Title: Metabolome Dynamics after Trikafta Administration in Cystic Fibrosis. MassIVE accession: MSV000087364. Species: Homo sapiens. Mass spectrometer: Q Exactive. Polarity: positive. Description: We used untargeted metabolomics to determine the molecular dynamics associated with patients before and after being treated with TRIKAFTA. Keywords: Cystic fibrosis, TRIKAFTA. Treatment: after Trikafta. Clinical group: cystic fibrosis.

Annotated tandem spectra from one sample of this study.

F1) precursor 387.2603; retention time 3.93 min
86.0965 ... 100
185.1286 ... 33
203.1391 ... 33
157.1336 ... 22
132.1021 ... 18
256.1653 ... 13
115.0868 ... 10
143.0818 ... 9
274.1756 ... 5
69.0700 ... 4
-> Likely formula C18H34N4O5 ([M+H]+, ion C18H35N4O5+). Class: Polypeptides. (p = 0.96).
Ranked candidates for C18H34N4O5 [M+H]+: 0.05 CCC(C)C(N)C(=O)NC(C)C(=O)NC(C)C(=O)NC(C(=O)O)C(C)CC; 0.04 CC(C)CC(N)C(=O)NC(C)C(=O)NC(C)C(=O)NC(CC(C)C)C(=O)O (in silico); 0.04 CC(C)CC(NC(=O)C(C)NC(=O)C(CC(C)C)NC(=O)C(C)N)C(=O)O; 0.87 something else

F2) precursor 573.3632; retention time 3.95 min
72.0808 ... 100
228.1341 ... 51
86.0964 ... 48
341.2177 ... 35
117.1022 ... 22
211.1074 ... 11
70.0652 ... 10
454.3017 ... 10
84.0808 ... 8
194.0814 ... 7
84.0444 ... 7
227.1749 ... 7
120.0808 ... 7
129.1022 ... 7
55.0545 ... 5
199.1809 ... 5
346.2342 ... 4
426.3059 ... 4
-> Likely formula C26H48N6O8 ([M+H]+, ion C26H49N6O8+). (p = 0.93)

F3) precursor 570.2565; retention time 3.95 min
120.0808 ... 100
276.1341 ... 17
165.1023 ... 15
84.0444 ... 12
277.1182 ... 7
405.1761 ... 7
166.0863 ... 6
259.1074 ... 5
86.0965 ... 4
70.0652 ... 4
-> Likely formula C28H35N5O8 ([M+H]+, ion C28H36N5O8+). (p = 1.00).
Ranked candidates for C28H35N5O8 [M+H]+: 0.19 NC(=O)CCC(NC(=O)C(N)Cc1ccccc1)C(=O)NC(CCC(=O)O)C(=O)NC(Cc1ccccc1)C(=O)O (in silico); 0.81 something else

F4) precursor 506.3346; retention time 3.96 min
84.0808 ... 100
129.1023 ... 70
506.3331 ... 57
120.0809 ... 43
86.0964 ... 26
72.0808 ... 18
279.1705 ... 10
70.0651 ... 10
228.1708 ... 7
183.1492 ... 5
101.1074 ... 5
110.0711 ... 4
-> Likely formula C26H43N5O5 ([M+H]+, ion C26H44N5O5+). Class: Polypeptides. (p = 0.97)

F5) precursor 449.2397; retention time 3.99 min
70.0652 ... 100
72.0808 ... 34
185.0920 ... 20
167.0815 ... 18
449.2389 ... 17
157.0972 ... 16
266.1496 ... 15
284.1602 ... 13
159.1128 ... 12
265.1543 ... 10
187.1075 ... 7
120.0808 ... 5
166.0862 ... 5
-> Likely formula C22H32N4O6 ([M+H]+, ion C22H33N4O6+). Class: Polypeptides. (p = 1.00).
Ranked candidates for C22H32N4O6 [M+H]+: 0.21 CC(C)C(NC(=O)C(CO)NC(=O)C1CCCN1)C(=O)NC(Cc1ccccc1)C(=O)O (in silico); 0.79 something else

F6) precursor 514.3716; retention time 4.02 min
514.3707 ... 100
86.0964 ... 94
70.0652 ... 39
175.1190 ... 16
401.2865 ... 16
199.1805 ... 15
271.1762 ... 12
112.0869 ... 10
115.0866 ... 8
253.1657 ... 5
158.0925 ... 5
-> Level 3: related to the [M+H]+ ion of leucylleucylarginine, CC(C)CC(N)C(=O)NC(CC(C)C)C(=O)NC(CCCN=C(N)N)C(=O)O, with +C6H11NO (+113.0841 Da). So [M+H]+ of C24H47N7O5. Suggests a leucine or isoleucine residue added. The link is tentative.

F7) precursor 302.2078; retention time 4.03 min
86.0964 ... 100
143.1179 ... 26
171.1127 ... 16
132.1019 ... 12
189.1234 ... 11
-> Likely formula C14H27N3O4 ([M+H]+, ion C14H28N3O4+). (p = 0.98).
Ranked candidates for C14H27N3O4 [M+H]+: 0.17 Gly-Ile-Ile, CCC(C)C(NC(=O)C(NC(=O)CN)C(C)CC)C(=O)O; 0.05 Gly-Leu-Ile, CCC(C)C(NC(=O)C(CC(C)C)NC(=O)CN)C(=O)O; 0.04 Gly-Ile-Leu, CCC(C)C(NC(=O)CN)C(=O)NC(CC(C)C)C(=O)O; 0.74 something else

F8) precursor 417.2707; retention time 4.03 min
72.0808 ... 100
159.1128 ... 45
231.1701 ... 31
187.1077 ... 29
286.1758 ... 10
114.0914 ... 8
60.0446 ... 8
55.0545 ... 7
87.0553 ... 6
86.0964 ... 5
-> Likely formula C19H36N4O6 ([M+H]+, ion C19H37N4O6+). (p = 0.99)
